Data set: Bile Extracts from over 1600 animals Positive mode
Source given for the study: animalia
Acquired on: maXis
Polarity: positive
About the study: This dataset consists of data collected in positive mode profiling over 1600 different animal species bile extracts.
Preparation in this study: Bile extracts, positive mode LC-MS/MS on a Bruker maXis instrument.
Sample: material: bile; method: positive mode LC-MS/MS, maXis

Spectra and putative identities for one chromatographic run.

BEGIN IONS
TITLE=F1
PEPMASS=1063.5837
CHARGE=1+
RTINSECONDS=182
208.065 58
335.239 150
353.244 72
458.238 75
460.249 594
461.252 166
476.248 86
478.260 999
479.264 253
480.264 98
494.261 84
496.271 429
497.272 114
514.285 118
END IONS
The ion is C52H91N2O16S2+. Likely class: Steroids and steroid derivatives. Confidence 0.94.
Peaks: 208.065: C7H14NO4S+

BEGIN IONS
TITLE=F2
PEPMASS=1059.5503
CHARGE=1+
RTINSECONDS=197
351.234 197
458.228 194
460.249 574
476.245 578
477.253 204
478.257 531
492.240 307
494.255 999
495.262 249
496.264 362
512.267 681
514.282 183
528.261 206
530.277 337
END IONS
The ion is C52H87N2O16S2+. Likely class: Steroids and steroid derivatives. Another ion of the same compound would help confirm this. Confidence 0.92.

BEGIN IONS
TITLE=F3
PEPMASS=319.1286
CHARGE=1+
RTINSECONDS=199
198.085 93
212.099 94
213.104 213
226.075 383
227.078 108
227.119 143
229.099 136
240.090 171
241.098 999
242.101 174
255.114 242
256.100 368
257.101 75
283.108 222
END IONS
Likely formula C16H18N2O5 ([M+H]+, ion C16H19N2O5+). Confidence 0.93.
Ranked candidates for C16H18N2O5 [M+H]+: C=CC1=C(C)C(O)(C=C2NC(=O)C(CCC(=O)O)=C2C)NC1=O, p=0.10; C=CC1=C(C)C(=O)NC1(O)C=C1NC(=O)C(CCC(=O)O)=C1C, p=0.08; C=CC1=C(C)C(=O)NC1=CC1(O)NC(=O)C(CCC(=O)O)=C1C, p=0.05; something else, p=0.77
Peaks: 227.119: C14H15N2O+ loss of C2H4O4; 241.098: C14H13N2O2+ loss of C2H6O3; 255.114: C15H15N2O2+ loss of CH2O2 + H2O; 283.108: C16H15N2O3+ loss of 2 H2O

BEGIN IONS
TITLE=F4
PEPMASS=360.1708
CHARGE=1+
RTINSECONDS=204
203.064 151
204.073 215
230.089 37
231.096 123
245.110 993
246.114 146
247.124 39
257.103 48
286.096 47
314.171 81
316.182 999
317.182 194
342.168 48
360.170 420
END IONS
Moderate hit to Enrofloxacin, CCN1CCN(c2cc3c(cc2F)c(=O)c(C(=O)O)cn3C2CC2)CC1; C19H22FN3O3 as [M+H]+. The formula is firmer than the structure. The spectrum does not separate it from Grepafloxacin (Cc1c(F)c(N2CCNC(C)C2)cc2c1c(=O)c(C(=O)O)cn2C1CC1).
Peaks: 245.110: C14H14FN2O+; 286.096: C15H13FN3O2+ loss of C4H10O; 316.182: C18H23FN3O+ loss of CO2

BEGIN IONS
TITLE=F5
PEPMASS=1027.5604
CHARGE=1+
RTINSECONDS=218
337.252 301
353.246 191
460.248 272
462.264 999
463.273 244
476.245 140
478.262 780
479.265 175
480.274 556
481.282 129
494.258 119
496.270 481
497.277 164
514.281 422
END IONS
The ion is C52H87N2O14S2+. Likely class: Steroids and steroid derivatives. Another ion of the same compound would help confirm this. Confidence 0.95.

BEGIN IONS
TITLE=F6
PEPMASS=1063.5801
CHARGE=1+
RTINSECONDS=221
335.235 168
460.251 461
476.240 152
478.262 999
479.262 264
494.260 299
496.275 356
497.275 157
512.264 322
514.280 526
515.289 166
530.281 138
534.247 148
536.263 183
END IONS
The ion is C52H91N2O16S2+. Another ion of the same compound would help confirm this. Confidence 0.93.

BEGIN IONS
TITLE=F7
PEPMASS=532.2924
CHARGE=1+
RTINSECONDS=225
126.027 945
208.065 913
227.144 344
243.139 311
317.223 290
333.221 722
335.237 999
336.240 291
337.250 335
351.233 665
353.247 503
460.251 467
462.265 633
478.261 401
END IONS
Likely formula C26H45NO8S ([M+H]+, ion C26H46NO8S+). Likely class: Steroids and steroid derivatives. Confidence 0.90.
Ranked candidates for C26H45NO8S [M+H]+: CC(CCC(=O)NCCS(=O)(=O)O)C1CCC2C3C(O)CC4C(O)C(O)CCC4(C)C3CC(O)C12C, p=0.15; CC(CCC(=O)NCCS(=O)(=O)O)C1CCC2(O)C3C(O)CC4CC(O)CC(O)C4(C)C3CCC12C, p=0.10; CC(CCC(=O)NCCS(=O)(=O)O)C1CCC2C3C(O)C(O)C4CC(O)CCC4(C)C3CC(O)C12C (in silico), p=0.07; something else, p=0.68
Peaks: 208.065: C7H14NO4S+; 337.250: C24H33O+; 460.251: C26H38NO4S+ loss of H8O4; 478.261: C26H40NO5S+ loss of 3 H2O

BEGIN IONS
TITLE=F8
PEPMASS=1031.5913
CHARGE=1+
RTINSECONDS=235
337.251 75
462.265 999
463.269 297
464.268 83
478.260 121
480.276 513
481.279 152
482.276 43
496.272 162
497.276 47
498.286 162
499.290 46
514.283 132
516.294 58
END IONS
The ion is C52H91N2O14S2+. Likely class: Steroids and steroid derivatives. Confidence 1.00.
Ranked candidates for C26H45NO7S [2M+H]+: Taurocholic acid, CC(CCC(=O)NCCS(=O)(=O)O)C1CCC2C3C(O)CC4CC(O)CCC4(C)C3CC(O)C12C, p=0.30; CC1CC(O)CC2CC(O)C3C(CC(O)C4(C)C(C(C)CCC(=O)NCCS(=O)(=O)O)CCC34)C12, p=0.03; something else, p=0.67

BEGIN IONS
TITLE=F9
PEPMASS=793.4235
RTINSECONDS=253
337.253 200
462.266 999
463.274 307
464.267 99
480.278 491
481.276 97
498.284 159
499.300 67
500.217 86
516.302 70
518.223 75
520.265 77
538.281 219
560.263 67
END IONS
No confident match or formula.

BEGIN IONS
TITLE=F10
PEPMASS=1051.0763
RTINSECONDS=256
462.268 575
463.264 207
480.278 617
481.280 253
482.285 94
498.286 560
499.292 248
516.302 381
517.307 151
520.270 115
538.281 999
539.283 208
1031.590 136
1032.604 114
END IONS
No confident match or formula.

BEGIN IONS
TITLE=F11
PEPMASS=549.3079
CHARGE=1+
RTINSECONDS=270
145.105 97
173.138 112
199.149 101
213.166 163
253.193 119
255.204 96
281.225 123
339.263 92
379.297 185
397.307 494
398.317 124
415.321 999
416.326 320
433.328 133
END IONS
Likely formula C27H48O9S ([M+H]+, ion C27H49O9S+). Likely class: Steroids and steroid derivatives. Confidence 0.94.
Ranked candidates for C27H48O9S [M+H]+: 5beta-scymnol sulfate, CC(CCC(O)C(CO)COS(=O)(=O)O)C1CCC2C3C(O)CC4CC(O)CCC4(C)C3CC(O)C12C, p=0.30; something else, p=0.70
Peaks: 145.105: C8H17S+; 199.149: C15H19+; 213.166: C13H25S+; 253.193: C19H25+; 281.225: C21H29+; 415.321: C24H47O3S+

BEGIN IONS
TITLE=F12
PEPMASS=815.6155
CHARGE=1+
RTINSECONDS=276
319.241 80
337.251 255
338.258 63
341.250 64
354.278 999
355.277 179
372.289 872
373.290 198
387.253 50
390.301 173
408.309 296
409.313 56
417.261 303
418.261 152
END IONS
The ion is C48H83N2O8+. Confidence 0.92.
Ranked candidates for C24H41NO4 [2M+H]+: CC(CCC(N)=O)C1CCC2C3C(O)CC4CC(O)CCC4(C)C3CC(O)C12C, p=0.30; something else, p=0.70
Peaks: 319.241: C24H31+; 354.278: C24H36NO+; 372.289: C24H38NO2+; 387.253: C24H35O4+; 390.301: C24H40NO3+; 408.309: C24H42NO4+

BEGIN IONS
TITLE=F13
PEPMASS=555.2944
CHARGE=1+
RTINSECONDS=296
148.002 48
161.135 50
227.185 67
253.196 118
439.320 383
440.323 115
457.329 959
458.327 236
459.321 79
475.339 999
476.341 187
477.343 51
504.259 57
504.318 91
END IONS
Likely formula C27H48O8S ([M+Na]+, ion C27H48NaO8S+). Likely class: Steroids and steroid derivatives. Confidence 0.92.
Peaks: 161.135: C9H21S+; 457.329: C27H46NaO4+ loss of H2O4S; 475.339: C27H48NaO5+ loss of SO3

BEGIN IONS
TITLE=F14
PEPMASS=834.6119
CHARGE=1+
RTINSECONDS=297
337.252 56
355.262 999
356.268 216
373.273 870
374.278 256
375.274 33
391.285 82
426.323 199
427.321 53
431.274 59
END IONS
The ion is C48H84NO10+. Likely class: Steroids and steroid derivatives. Confidence 0.97.
Peaks: 337.252: C24H33O+; 355.262: C24H35O2+; 373.273: C24H37O3+; 391.285: C24H39O4+; 426.323: C24H44NO5+; 427.321: C28H43O3+; 431.274: C33H35+

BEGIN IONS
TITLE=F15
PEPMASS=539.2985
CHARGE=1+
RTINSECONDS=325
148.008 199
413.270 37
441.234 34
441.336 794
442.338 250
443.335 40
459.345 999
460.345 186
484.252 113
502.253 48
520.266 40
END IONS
Likely formula C27H48O7S ([M+Na]+, ion C27H48NaO7S+). Likely class: Steroids and steroid derivatives. Confidence 0.91.
Peaks: 441.336: C27H46NaO3+ loss of H2O4S; 459.345: C27H48NaO4+ loss of SO3

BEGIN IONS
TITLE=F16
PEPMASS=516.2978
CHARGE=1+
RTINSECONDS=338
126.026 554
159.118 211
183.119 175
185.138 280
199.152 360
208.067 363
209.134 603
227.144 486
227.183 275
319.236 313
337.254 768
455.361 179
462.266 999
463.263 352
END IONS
Formula C26H45NO7S, ion [M+H]+. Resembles Taurocholic acid (CC(CCC(O)=NCCS(=O)(=O)O)C1CCC2C3C(O)CC4CC(O)CCC4(C)C3CC(O)C12C) but not peak for peak; possibly an isomer. Compound class: Lipids and lipid-like molecules > Steroids and steroid derivatives.
Peaks: 183.119: C11H19S+; 199.152: C12H23S+; 227.144: C16H19O+; 227.183: C14H27S+; 462.266: C26H40NO4S+ loss of 3 H2O

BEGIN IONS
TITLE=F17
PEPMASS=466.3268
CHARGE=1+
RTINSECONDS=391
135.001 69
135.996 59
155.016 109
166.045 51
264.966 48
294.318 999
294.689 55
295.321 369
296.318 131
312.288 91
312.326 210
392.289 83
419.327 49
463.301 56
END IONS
Likely formula C23H48NO6P ([M+H]+, ion C23H49NO6P+). Likely class: Glycerophospholipids. Confidence 0.95.
Ranked candidates for C23H48NO6P [M+H]+: CCCCCCCCC=CCCCCCCCCNCCOP(=O)(O)OCC(O)CO (in silico), p=0.09; something else, p=0.91
Peaks: 294.318: C20H40N+; 312.288: C19H38NO2+; 312.326: C20H42NO+; 392.289: C20H43NO4P+ loss of C3H6O2

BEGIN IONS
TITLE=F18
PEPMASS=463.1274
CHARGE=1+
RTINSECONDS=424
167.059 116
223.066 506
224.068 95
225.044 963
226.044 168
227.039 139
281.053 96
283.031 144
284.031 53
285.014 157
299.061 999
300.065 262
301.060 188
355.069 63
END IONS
The ion is C23H22F3N2O3S+. Confidence 0.92.
Peaks: 167.059: C11H7N2+

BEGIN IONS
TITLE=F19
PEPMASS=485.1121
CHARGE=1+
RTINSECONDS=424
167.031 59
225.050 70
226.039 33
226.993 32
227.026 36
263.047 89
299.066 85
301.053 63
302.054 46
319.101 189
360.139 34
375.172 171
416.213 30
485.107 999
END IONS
The ion is C23H21F3N2NaO3S+. Another ion of the same compound would help confirm this. Confidence 0.90.

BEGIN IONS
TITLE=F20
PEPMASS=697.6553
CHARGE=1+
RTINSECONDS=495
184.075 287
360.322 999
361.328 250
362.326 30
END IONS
The ion is C44H86N2NaO2+. Another ion of the same compound would help confirm this. Confidence 0.95.
Peaks: 360.322: C22H43NNaO+
